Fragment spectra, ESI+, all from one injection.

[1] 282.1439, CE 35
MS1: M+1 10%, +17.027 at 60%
[70.065 100] [C4H8N+]
[134.096 6] [C9H12N+ (loss of C4H8N2O4)]
[155.081 5] [C7H11N2O2+ (loss of C6H9NO2)]
[183.076 27] [C8H11N2O3+ (loss of C5H9NO)]
[254.149 4] [C12H20N3O3+ (loss of CO)]
Assignment: Tentative composition C13H20N3O4+. (p = 0.78). RT 3.5 min.

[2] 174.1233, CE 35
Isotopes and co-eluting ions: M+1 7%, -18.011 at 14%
[69.033 4] [C4H5O+ (loss of C3H11N3O)]
[86.060 17] [C4H8NO+ (loss of C3H8N2O)]
[87.044 100] [C4H7O2+ (loss of C3H9N3)]
[115.075 58] [C6H11O2+ (loss of CH5N3)]
[128.081 4] [C5H10N3O+ (loss of C2H6O)]
[132.101 5] [C6H14NO2+ (loss of CH2N2)]
[174.123 38] [C7H16N3O2+ (precursor)]
Assignment: C7H16N3O2+; most likely C7H15N3O2 as [M+H]+. No structure assigned. Class: Carboxylic acids and derivatives. (p = 0.99). RT 3.5 min.
Chance of each structure for C7H15N3O2 [M+H]+: ethyl 4-(diaminomethylideneamino)butanoate, CCOC(=O)CCCNC(=N)N (in silico) (0.17); none of these (0.83)

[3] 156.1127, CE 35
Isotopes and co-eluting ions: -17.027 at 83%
[58.065 100] [C3H8N+ (loss of C4H6N2O)]
[69.070 13] [C5H9+ (loss of C2H5N3O)]
[70.065 15] [C4H8N+ (loss of C3H6N2O)]
[78.033 5] [C5H4N+ (loss of C2H10N2O)]
[86.096 66] [C5H12N+ (loss of C2H2N2O)]
[111.091 5] [C6H11N2+ (loss of CH3NO)]
[156.112 16] [C7H14N3O+ (precursor)]
Assignment: Ion formula C7H14N3O+; adduct and structure open. (p = 0.99). RT 3.5 min.

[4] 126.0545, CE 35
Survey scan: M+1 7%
[53.038 9] [C4H5+ (loss of C2H3NO2)]
[54.033 4] [C3H4N+ (loss of C3H4O2)]
[55.018 2] [C3H3O+ (loss of C3H5NO)]
[55.054 3] [C4H7+ (loss of C2HNO2)]
[56.049 7] [C3H6N+ (loss of C3H2O2)]
[57.033 3] [C3H5O+ (loss of C3H3NO)]
[68.997 2] [C3HO2+ (loss of C3H7N)]
[70.065 4] [C4H8N+ (loss of C2O2)]
[71.012 7] [C3H3O2+ (loss of C3H5N)]
[75.930 1]
[80.049 5] [C5H6N+ (loss of CH2O2)]
[81.033 9] [C5H5O+ (loss of CH3NO)]
[84.959 1]
[98.060 3] [C5H8NO+ (loss of CO)]
[108.044 4] [C6H6NO+ (loss of H2O)]
[109.028 3] [C6H5O2+ (loss of NH3)]
[126.054 100] [C6H8NO2+ (precursor)]
Assignment: Ion formula C6H8NO2+; adduct and structure open. (p = 1.00). RT 3.5 min.

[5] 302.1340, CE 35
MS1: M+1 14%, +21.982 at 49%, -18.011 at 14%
[86.060 14] [C4H8NO+]
[128.070 100] [C6H10NO2+ (loss of C6H10N2O4)]
[156.065 8] [C7H10NO3+ (loss of C5H10N2O3)]
[199.107 9] [C9H15N2O3+ (loss of C3H5NO3)]
[203.102 7] [C8H15N2O4+ (loss of C4H5NO2)]
Assignment: C12H20N3O6+; most likely C12H19N3O6 as [M+H]+. No structure assigned. (p = 0.98). RT 3.5 min.
Chance of each structure for C12H19N3O6 [M+H]+: COC(=O)N1CCCC1C(=O)NC(C)C(=O)NCC(=O)O (in silico) (0.21); none of these (0.79)

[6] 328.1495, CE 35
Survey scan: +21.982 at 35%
[59.060 5] [C2H7N2+]
[70.065 41] [C4H8N+]
[75.026 8]
[86.060 11] [C4H8NO+]
[93.036 13]
[98.060 100] [C5H8NO+]
[117.072 6]
[126.054 36] [C6H8NO2+]
[203.102 15] [C8H15N2O4+ (loss of C6H7NO2)]
[211.107 11] [C10H15N2O3+ (loss of C4H7NO3)]
[239.102 10] [C11H15N2O4+ (loss of C3H7NO2)]
[300.155 6]
[304.230 5]
Assignment: C14H22N3O6+; most likely C14H21N3O6 as [M+H]+. No structure assigned. (p = 0.98). RT 3.5 min.
Chance of each structure for C14H21N3O6 [M+H]+: CC(NC(=O)C1CC(O)CN1C(=O)C1CCCN1C=O)C(=O)O (in silico) (0.22); none of these (0.78)

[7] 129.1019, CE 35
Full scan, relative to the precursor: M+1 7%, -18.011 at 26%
[58.065 10] [C3H8N+ (loss of C3H5NO)]
[62.042 4]
[70.065 14] [C4H8N+ (loss of C2H5NO)]
[72.080 100] [C4H10N+ (loss of C2H3NO)]
[84.080 5] [C5H10N+ (loss of CH3NO)]
[109.875 5]
[129.102 62] [C6H13N2O+ (precursor)]
Assignment: Ion formula C6H13N2O+; adduct and structure open. Possibly formed in the source. (p = 1.00). RT 3.5 min.

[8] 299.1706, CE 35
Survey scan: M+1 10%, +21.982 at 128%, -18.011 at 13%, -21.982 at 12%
[70.065 100] [C4H8N+]
[155.081 12] [C7H11N2O2+ (loss of C6H12N2O2)]
[172.107 4] [C7H14N3O2+ (loss of C6H9NO2)]
[183.076 39] [C8H11N2O3+ (loss of C5H12N2O)]
[254.149 16] [C12H20N3O3+ (loss of CH3NO)]
Assignment: Ion formula C13H23N4O4+; adduct and structure open. (p = 0.98). RT 3.5 min.

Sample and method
Source: Homo sapiens
MS platform: Obitrap ID-X Tribrid
Sample metadata: clinical group: deceased body donor; decomposition stage: Skeletonised; time: 834 days post-mortem; material: tibial bone; method: HILIC, positive ESI, metabolomics
Project: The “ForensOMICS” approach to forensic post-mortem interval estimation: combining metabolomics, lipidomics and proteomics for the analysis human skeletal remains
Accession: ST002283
